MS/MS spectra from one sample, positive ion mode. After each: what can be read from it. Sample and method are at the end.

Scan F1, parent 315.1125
198.056 100 C12H8NO2+
269.108 30 C19H13N2+
270.115 22 C19H14N2+•
199.059 16
271.124 14 C19H15N2+
297.103 12 C20H13N2O+
259.123 9 C18H15N2+
144.045 8 C9H6NO+
256.100 8
270.136 6
285.104 6 C19H13N2O+
315.114 6 precursor
287.119 5 C19H15N2O+
257.108 5 C18H13N2+
What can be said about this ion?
Ion formula C20H15N2O2+; adduct and structure open. Confidence 1.00. Retention time: 19.5 min.

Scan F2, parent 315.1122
198.055 100 C12H8NO2+
269.108 29 C19H13N2+
270.115 19 C19H14N2+•
199.059 14
297.102 13 C20H13N2O+
271.122 11
144.045 7 C9H6NO+
256.100 4
315.113 4 precursor
259.124 4
270.137 4
170.061 3
285.103 3
298.106 3
What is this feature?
Ion formula C20H15N2O2+; adduct and structure open. Confidence 1.00. Retention time: 19.5 min.

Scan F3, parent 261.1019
261.103 100 precursor
243.092 41 C17H11N2+
233.108 30 C16H13N2+
216.082 26 C16H10N+
84.010 11
244.096 11
217.086 10
232.101 9 C16H12N2+•
102.020 6
234.110 6
218.092 4
86.007 4
242.083 4
234.092 3 C16H12NO+
What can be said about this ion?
Likely formula C17H12N2O ([M+H]+, ion C17H13N2O+). Likely class: Indoles and derivatives. Confidence 0.94. Retention time: 19.5 min.

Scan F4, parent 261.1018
261.103 100 precursor
243.092 52 C17H11N2+
216.081 26 C16H10N+
84.010 19
233.108 18 C16H13N2+
232.100 13 C16H12N2+•
217.087 9
244.098 7
102.020 7
130.066 7 C9H8N+
231.094 6
84.960 5
175.061 5
234.110 5
Identity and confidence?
Likely formula C17H12N2O ([M+H]+, ion C17H13N2O+). Likely class: Indoles and derivatives. Confidence 0.94. Retention time: 19.5 min.

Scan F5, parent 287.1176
170.060 100 C11H8NO+
144.044 21 C9H6NO+
171.063 14
287.117 14 precursor
260.120 7
130.066 7 C9H8N+
257.109 5 C18H13N2+
259.122 5
149.012 4
285.104 4
269.107 4
142.065 3
261.105 3
131.002 3
Identity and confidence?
Likely formula C19H14N2O ([M+H]+, ion C19H15N2O+). Confidence 0.96. Retention time: 19.5 min.
Possible structures for C19H14N2O [M+H]+ (probability): 1,3-bis(1H-indol-3-yl)prop-2-en-1-one, O=C(C=Cc1c[nH]c2ccccc12)c1c[nH]c2ccccc12: 0.10 | O=CC=C(c1c[nH]c2ccccc12)c1c[nH]c2ccccc12 (in silico): 0.04 | none of these: 0.86

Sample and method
Sample origin: Pseudomonas putida
Acquired on: maXis
Preparation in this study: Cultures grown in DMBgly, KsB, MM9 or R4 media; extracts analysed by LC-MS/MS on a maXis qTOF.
Sample metadata: strain: BW11M1; medium: DMBgly
Data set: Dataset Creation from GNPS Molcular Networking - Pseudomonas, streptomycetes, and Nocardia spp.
